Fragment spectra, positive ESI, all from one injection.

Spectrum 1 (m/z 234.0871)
(56.0488, 9) = C3H6N+ (C8H6N2O3 lost)
(57.0326, 1)
(78.0342, 4)
(80.0518, 6)
(83.0388, 4)
(84.0432, 9) = C4H6NO+ (C7H6N2O2 lost)
(106.0302, 3)
(112.0368, 1)
(123.0550, 100) = C6H7N2O+ (C5H5NO2 lost)
(136.0479, 2)
Result: Formula only (level 4): C11H11N3O3, [M+H]+. Retention 459 s.

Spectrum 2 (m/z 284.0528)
(53.0395, 4) = C4H5+
(65.0392, 2)
(68.0515, 2)
(70.0647, 5) = C4H8N+
(80.0505, 6) = C5H6N+
(80.9748, 2)
(81.0317, 19)
(84.0445, 16) = C4H6NO+
(85.0264, 2)
(96.0468, 6)
(98.0597, 48) = C5H8NO+ (C3H7O7P lost)
(98.9802, 6)
(99.0445, 2) = C5H7O2+ (C3H8NO6P lost)
(108.0422, 69)
(109.0260, 17)
(122.0625, 4)
(122.9755, 4)
(122.9848, 5)
(124.0390, 8)
(126.0550, 100) = C6H8NO2+ (C2H7O6P lost)
(127.0415, 4)
(138.0516, 14)
(140.9961, 6)
(144.0678, 6)
(150.0592, 12)
(168.0616, 19)
(189.0049, 4)
(206.0246, 34)
Result: Level 3: related to the [M+H-H2O]+ ion of Glucosamine 6-phosphate, NC1C(O)OC(COP(=O)(O)O)C(O)C1O, with +C2H2O (+42.0106 Da). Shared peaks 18, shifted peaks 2. Ion formula C8H15NO8P+. The formula is firmer than the structure. Retention 462 s.

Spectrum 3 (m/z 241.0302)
(47.9875, 7)
(73.0265, 7)
(74.0060, 62) = C2H4NS+ (C4H9NO4S lost)
(74.0242, 100) = C2H4NO2+ (C4H9NO2S2 lost)
(75.0250, 7)
(76.0227, 14) = C2H6NS+ (C4H7NO4S lost)
(88.0248, 14)
(98.9718, 14)
(98.9872, 14)
(104.9938, 7)
(120.0079, 79)
(122.0143, 7)
(122.0268, 7) = C3H8NO2S+ (C3H5NO2S lost)
(131.9940, 7)
(151.9760, 22)
Result: Formula C6H12N2O4S2, ion [M+H]+. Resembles Cystine (NC(CSSCC(N)C(=O)O)C(=O)O) but not peak for peak; possibly an isomer. Retention 464 s.

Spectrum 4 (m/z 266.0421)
(53.0374, 8) = C4H5+
(56.0478, 8)
(59.0516, 8)
(68.0503, 8) = C4H6N+ (C4H7O7P lost)
(72.0404, 8)
(81.0279, 8)
(81.0380, 24)
(84.0393, 8)
(84.0780, 8)
(96.0482, 16)
(98.0597, 67) = C5H8NO+ (C3H5O6P lost)
(108.0393, 16)
(109.0260, 24)
(120.0063, 8)
(122.0594, 8) = C7H8NO+ (CH5O6P lost)
(122.0733, 8)
(126.0551, 100) = C6H8NO2+ (C2H5O5P lost)
(136.0512, 8)
(168.0580, 8)
Result: Ion formula C8H13NO7P+; adduct and structure open. This ion alone may not settle the call. (p = 0.92). Retention 464 s.

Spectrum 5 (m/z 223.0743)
(44.0504, 1) = C2H6N+ (C5H9NO4S lost)
(56.0499, 7) = C3H6N+ (C4H9NO4S lost)
(61.0102, 1) = C2H5S+ (C5H10N2O4 lost)
(70.0306, 1)
(70.0658, 4)
(70.0764, 3)
(74.0605, 1)
(84.0432, 1)
(88.0222, 100) = C3H6NS+ (C4H9NO4 lost)
(102.0529, 1)
(112.0517, 3)
(134.0312, 22)
(165.0765, 1)
Result: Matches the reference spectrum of Cystathionine. Formula C7H14N2O4S, ion [M+H]+, structure NC(CCSCC(N)C(=O)O)C(=O)O. No standard was run, so an isomer is possible. Class: Organic acids and derivatives / Carboxylic acids and derivatives. Retention 467 s.

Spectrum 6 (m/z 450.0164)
(97.0285, 15) = C5H5O2+
(119.0048, 3)
(119.0232, 3)
(120.9580, 3)
(136.0594, 20)
(136.0692, 9)
(158.0361, 3)
(174.9718, 3)
(198.9800, 15)
(200.9273, 100)
(216.9858, 23)
(222.0659, 3)
(232.9962, 3)
(250.0939, 42)
(250.1184, 3)
(296.9570, 46)
(314.9647, 12)
(320.0225, 6)
(320.0426, 6)
(321.0187, 6)
(321.0363, 15)
(352.0400, 6) = C10H12N5NaO6P+ (H3PO4 lost)
(450.0130, 3) = C10H15N5NaO10P2+ (precursor)
Result: Level 2: Adenosine 5'-diphosphate | C10H15N5O10P2 | [M+Na]+ | Nc1ncnc2c1ncn2C1OC(COP(=O)(O)OP(=O)(O)O)C(O)C1O Regioisomers cannot be ruled out by MS2. (Nucleosides, nucleotides, and analogues / Purine nucleotides). Retention 468 s.

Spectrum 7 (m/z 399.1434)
(41.0381, 2)
(44.0513, 2)
(56.0509, 7)
(61.0058, 2)
(61.0179, 2)
(69.0322, 5)
(69.0392, 2)
(70.0681, 2)
(74.0266, 5)
(74.0592, 5) = C3H8NO+
(75.0237, 2)
(84.0406, 2)
(97.0257, 61)
(102.0528, 29)
(136.0626, 90) = C5H6N5+ protonated adenine
(145.0342, 7)
(163.0479, 5)
(193.1050, 2)
(232.0853, 2)
(249.9515, 2)
(250.0982, 100)
(298.0984, 12)
Result: [M]+ of S-adenosyl-L-methionine (C15H23N6O5S); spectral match. C[S+](CCC(N)C(=O)O)CC1OC(n2cnc3c(N)ncnc32)C(O)C1O. Retention 470 s.

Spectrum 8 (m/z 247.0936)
(42.0324, 2)
(56.0467, 3)
(70.0622, 2)
(72.0844, 2)
(83.0310, 2)
(84.0443, 4) = C4H6NO+ (C6H5N5O lost)
(84.0791, 2)
(88.0722, 2)
(100.0764, 2)
(101.0826, 2)
(118.1080, 2)
(119.0353, 4) = C5H3N4+ (C5H8N2O2 lost)
(121.0460, 2)
(124.0889, 4)
(136.0608, 100) = C5H6N5+ (C5H5NO2 lost)
(148.0603, 11) = C6H6N5+ (C4H5NO2 lost)
(148.0808, 2)
(149.0691, 3)
(149.0794, 2)
(174.0860, 3)
(175.0720, 2)
(190.0667, 2)
(190.0784, 3)
(218.0591, 2)
(218.0674, 2)
(229.0743, 2)
(230.0686, 3)
Result: Ion formula C10H11N6O2+; adduct and structure open. (p = 0.95). Retention 478 s.
Candidates for C10H10N6O2 [M+H]+, with the chance of each: Nc1ncnc2c1ncn2C1CCC(=O)NC1=O (in silico) (9%) | O=C1CCC(C(=O)Nc2ncnc3nc[nH]c23)N1 (in silico) (6%) | other (85%)

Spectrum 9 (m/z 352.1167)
(56.0510, 6)
(58.9901, 2)
(72.0821, 5)
(83.0670, 3)
(84.0445, 17) = C4H6NO+
(85.0251, 2)
(88.0196, 47)
(88.0420, 3)
(90.0362, 3)
(100.0667, 2)
(102.0486, 2)
(110.0644, 3)
(122.0268, 6) = C3H8NO2S+
(129.0658, 6) = C5H9N2O2+
(130.0462, 20)
(134.0312, 100)
(136.0430, 3)
(140.0783, 3)
(160.0368, 5)
(168.0672, 6)
(185.0902, 3)
(199.0673, 6)
(199.0831, 3)
(223.0764, 26)
(231.1040, 3)
(251.0750, 5)
(289.0866, 10) = C11H17N2O5S+ (CH5NO2 lost)
(334.0930, 3)
Result: Likely formula C12H21N3O7S ([M+H]+, ion C12H22N3O7S+). Class: Carboxylic acids and derivatives. (p = 0.96). Retention 481 s.
Candidates for C12H21N3O7S [M+H]+, with the chance of each: NC(CCC(=O)NC(CCSCC(N)C(=O)O)C(=O)O)C(=O)O (in silico) (9%) | NC(CCSCC(NC(=O)CCC(N)C(=O)O)C(=O)O)C(=O)O (in silico) (5%) | other (86%)

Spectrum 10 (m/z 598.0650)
(69.0310, 1)
(97.0284, 100) = C5H5O2+
(113.0385, 1)
(176.9980, 4)
(209.0549, 5) = C9H9N2O4+
(227.0585, 4)
(241.0916, 1)
(274.9752, 9)
(289.0170, 1)
(292.9843, 11)
(293.0107, 3)
(307.0370, 9)
(325.0291, 2)
(340.0418, 2)
(340.0703, 4)
(349.0588, 1)
(394.0677, 2)
(405.0021, 54)
(460.0845, 1)
(469.0952, 2)
(580.1417, 1)
Result: Likely formula C15H22N2O18P2 ([M+NH4]+, ion C15H26N3O18P2+). Class: Pyrimidine nucleotides. (p = 0.95). Retention 483 s.
Candidates for C15H22N2O18P2 [M+NH4]+, with the chance of each: Uridine 5'-diphosphoglucuronic acid, O=C(O)C1OC(OP(=O)(O)OP(=O)(O)OCC2OC(n3ccc(=O)[nH]c3=O)C(O)C2O)C(O)C(O)C1O (30%) | O=CC(O)C(O)C(O)C(O)C(=O)OP(=O)(OCC1OC(n2ccc(=O)[nH]c2=O)C(O)C1O)OP(=O)(O)O (7%) | O=C(O)C1OC(OC2C(COP(=O)(O)OP(=O)(O)O)OC(n3ccc(=O)[nH]c3=O)C2O)C(O)C(O)C1O (6%) | O=C(O)C1OC(O)C(OP(=O)(O)OP(=O)(O)OCC2OC(n3ccc(=O)[nH]c3=O)C(O)C2O)C(O)C1O (5%) | other (52%)

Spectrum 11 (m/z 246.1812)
(56.0499, 1)
(57.0581, 1)
(57.8943, 1)
(58.0645, 22) = C3H8N+ (C8H16N2O3 lost)
(59.0700, 3)
(60.0786, 8)
(82.0621, 4)
(84.0793, 19) = C5H10N+ (C6H14N2O3 lost)
(85.0549, 3)
(98.0959, 2)
(100.0751, 100) = C5H10NO+ (C6H14N2O2 lost)
(117.1024, 73) = C5H13N2O+ (C6H11NO2 lost)
(118.0807, 7)
(127.0827, 2)
(127.0954, 1)
(128.0667, 2)
(142.0895, 2)
(152.0644, 1)
(169.0889, 1)
(169.1017, 3)
(170.0789, 2)
(183.1548, 1)
(187.1030, 1)
(201.1625, 1)
(228.1675, 2)
Result: Ion formula C11H24N3O3+; adduct and structure open. Class: Carboxylic acids and derivatives. (p = 1.00). Retention 484 s.
Candidates for C11H24N3O3 [M]+, with the chance of each: C[N+](C)(C)CC(=O)NCCCCC(N)C(=O)O (22%) | C[N+](C)(C)CC(=O)NC(CCCCN)C(=O)O (in silico) (12%) | other (66%)

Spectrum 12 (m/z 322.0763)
(56.0499, 10) = C3H6N+
(84.0419, 70)
(85.0264, 13)
(102.0543, 24) = C4H8NO2+
(103.0404, 3)
(111.0040, 3)
(122.0640, 3)
(128.0286, 3)
(129.0163, 8)
(130.0479, 23)
(138.0236, 22)
(139.0026, 5)
(150.0489, 3)
(152.0332, 6) = C7H6NO3+ (C4H10O7 lost)
(152.0419, 5)
(156.0287, 38) = C6H6NO4+ (C5H10O6 lost)
(166.0439, 38)
(174.0418, 8)
(176.0367, 18)
(180.0247, 6)
(184.0535, 6)
(194.0456, 92) = C9H8NO4+ (C2H8O6 lost)
(198.0416, 3)
(204.0347, 3)
(212.0546, 100) = C9H10NO5+ (C2H6O5 lost)
(222.0408, 12) = C10H8NO5+ (CH8O5 lost)
(240.0478, 8)
(258.0565, 5)
Result: Likely formula C11H15NO10 ([M+H]+, ion C11H16NO10+). Class: Carboxylic acids and derivatives. (p = 0.98). Retention 484 s.
Candidates for C11H15NO10 [M+H]+, with the chance of each: O=C(O)CCC(NC(=O)CC(O)(CC(=O)O)C(=O)O)C(=O)O (30%) | O=C(O)CCC(NC(=O)C(O)(CC(=O)O)CC(=O)O)C(=O)O (23%) | NC(CCC(=O)O)C(=O)OC(CC(=O)O)(CC(=O)O)C(=O)O (5%) | other (42%)

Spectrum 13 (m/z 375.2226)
(46.0670, 2)
(58.0634, 9)
(60.0808, 8) = C3H10N+
(82.0647, 3) = C5H8N+
(84.0844, 8)
(85.0510, 3)
(100.0751, 61) = C5H10NO+
(102.0543, 5) = C4H8NO2+
(110.0570, 3)
(117.1039, 23)
(127.0874, 10) = C6H11N2O+
(129.0977, 5)
(152.0696, 6) = C8H10NO2+
(169.0926, 33)
(183.1206, 3)
(187.1011, 8)
(195.1040, 3)
(195.1178, 3)
(228.1717, 25)
(246.1584, 3) = C14H20N3O+ (C2H11NO5 lost)
(246.1848, 12)
(257.1025, 3) = C12H17O6+ (C4H14N4 lost)
(271.1279, 6) = C12H19N2O5+ (C4H12N2O lost)
(298.1181, 3)
(298.1472, 3)
(316.1304, 3)
(316.1529, 3)
(375.2213, 100) = C16H31N4O6+ (precursor)
Result: Ion formula C16H31N4O6+; adduct and structure open. Class: Carboxylic acids and derivatives. (p = 0.93). Retention 484 s.

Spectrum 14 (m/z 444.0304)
(70.0611, 2)
(97.0285, 8) = C5H5O2+
(130.0446, 2)
(135.0303, 5)
(136.0593, 33) = C4H10NO4+
(137.0660, 2)
(142.0844, 2)
(147.0193, 2)
(147.0312, 2)
(151.9760, 3)
(152.0574, 100)
(157.0448, 3)
(159.0517, 3)
(159.0570, 5)
(159.0712, 2)
(169.0541, 2)
(183.1033, 2)
(184.0820, 2)
(184.0954, 2)
(214.0769, 5)
(214.0975, 2)
(227.1411, 2)
(232.0511, 2)
(278.0692, 5)
(380.1230, 21)
(380.1395, 3)
(428.0204, 3)
(428.0466, 3)
Result: Ion formula C10H16N5O11P2+; adduct and structure open. Class: Purine nucleotides. (p = 1.00). Retention 486 s.
Candidates for C10H15N5O11P2 [M+H]+, with the chance of each: Guanosine diphosphate, Nc1nc(=O)c2ncn(C3OC(COP(=O)(O)OP(=O)(O)O)C(O)C3O)c2[nH]1 (26%) | Nc1nc2c(ncn2C2OC(COP(=O)(O)O)C(OP(=O)(O)O)C2O)c(=O)[nH]1 (6%) | Nc1nc2c(ncn2C2OC(CO)C(OP(=O)(O)OP(=O)(O)O)C2O)c(=O)[nH]1 (5%) | Nc1[nH]c(=O)nc2c1ncn2C1OC(COP(=O)(O)OP(=O)(O)O)C(O)C1O (4%) | other (59%)

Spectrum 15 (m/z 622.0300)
(70.0622, 8)
(86.0986, 4)
(97.0256, 12) = C3H4F3+
(110.0672, 4)
(127.0825, 4)
(136.0641, 65)
(195.0802, 4)
(212.1484, 4)
(213.0745, 4)
(215.1183, 4)
(226.1297, 8) = C8H20NO6+
(232.0830, 19)
(232.1001, 4)
(312.0457, 8)
(410.0228, 29)
(428.0490, 12)
(489.9724, 8)
(490.0284, 8)
(506.9321, 8)
(506.9764, 8) = C15H11ClF3O14+ (CH9NO5 lost)
(507.9482, 8)
(508.0021, 100)
(524.0484, 19)
(524.0677, 8) = C15H20F2NO17+ (CClFO2 lost)
(603.9893, 15)
(604.0169, 32) = C16H18ClF3NO18+ (H2O lost)
(604.0652, 8)
(622.0319, 28) = C16H20ClF3NO19+ (precursor)
Result: The ion is best explained as C16H20ClF3NO19+. Retention 489 s.

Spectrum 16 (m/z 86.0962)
(41.0254, 20)
(42.0342, 20) = C2H4N+ (C3H8 lost)
(56.0498, 100) = C3H6N+ (C2H6 lost)
(58.0654, 20) = C3H8N+ (C2H4 lost)
(70.0680, 20)
(71.0762, 60)
Result: Ion formula C5H12N+; adduct and structure open. May be an in-source fragment. (p = 1.00). Retention 492 s.

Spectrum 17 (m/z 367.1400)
(86.0961, 5) = C5H12N+
(104.1072, 18) = C5H14NO+
(125.0002, 2)
(184.0763, 100)
Result: Ion formula C10H29N2O8P2+; adduct and structure open. This ion alone may not settle the call. (p = 0.97). Retention 496 s.

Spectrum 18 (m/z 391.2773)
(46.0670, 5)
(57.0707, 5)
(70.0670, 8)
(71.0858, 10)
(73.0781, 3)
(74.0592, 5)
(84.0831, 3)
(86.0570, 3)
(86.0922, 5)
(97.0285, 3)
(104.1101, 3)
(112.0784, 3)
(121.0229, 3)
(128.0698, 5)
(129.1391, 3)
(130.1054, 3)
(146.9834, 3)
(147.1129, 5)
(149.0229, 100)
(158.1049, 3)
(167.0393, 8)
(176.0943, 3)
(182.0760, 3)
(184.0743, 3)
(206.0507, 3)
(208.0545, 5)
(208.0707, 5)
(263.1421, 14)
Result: No confident match or formula. Retention 549 s.

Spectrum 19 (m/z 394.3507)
(45.0351, 12)
(89.0600, 100)
(133.0875, 38)
(151.0971, 12) = C6H15O4+
(195.1214, 50) = C8H19O5+ (C13H29N lost)
(195.1312, 12)
Result: Likely formula C21H44O5 ([M+NH4]+, ion C21H48NO5+). Class: Organooxygen compounds. (p = 0.96). Retention 581 s.
Candidates for C21H44O5 [M+NH4]+, with the chance of each: 2-[2-[2-(2-tridecoxyethoxy)ethoxy]ethoxy]ethanol, CCCCCCCCCCCCCOCCOCCOCCOCCO (13%) | 2-[2-[2-(2-tridecan-7-yloxyethoxy)ethoxy]ethoxy]ethanol, CCCCCCC(CCCCCC)OCCOCCOCCOCCO (6%) | CCCCCCCCCCCC(C)OCCOCCOCCOCCO (in silico) (4%) | other (77%)

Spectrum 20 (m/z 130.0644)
(40.9176, 2)
(41.0390, 6) = C3H5+ (C6H3N lost)
(42.0334, 3) = C2H4N+ (C7H4 lost)
(42.0407, 2)
(43.0166, 3)
(43.0259, 2)
(43.0526, 2)
(44.0485, 2)
(46.0613, 2)
(46.0680, 2)
(51.0224, 2)
(56.0478, 2)
(56.0520, 3)
(57.0315, 2)
(57.0442, 2)
(57.0718, 3)
(69.0684, 3)
(70.0588, 3)
(70.0670, 6)
(70.0788, 3)
(72.0451, 14)
(77.0381, 49) = C6H5+ (C3H3N lost)
(84.0406, 3)
(87.1004, 3)
(102.0443, 6)
(103.0547, 27) = C8H7+ (HCN lost)
(128.0524, 4)
(130.0638, 100) = C9H8N+ (precursor)
Result: Ion formula C9H8N+; adduct and structure open. (p = 1.00). Retention 620 s.

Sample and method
Sample origin: Homo sapiens
Mass spectrometer: ABI Sciex 6600 TripleTOF
Sample metadata: material: Cultured cells; strain: PLC/PRF/5 (PLC) hepatocellular carcinoma cell line; genotype: wild type; chromatography: HILIC; ACQUITY UPLC BEH Amide (100 x 2.1mm,1.7um)
Study: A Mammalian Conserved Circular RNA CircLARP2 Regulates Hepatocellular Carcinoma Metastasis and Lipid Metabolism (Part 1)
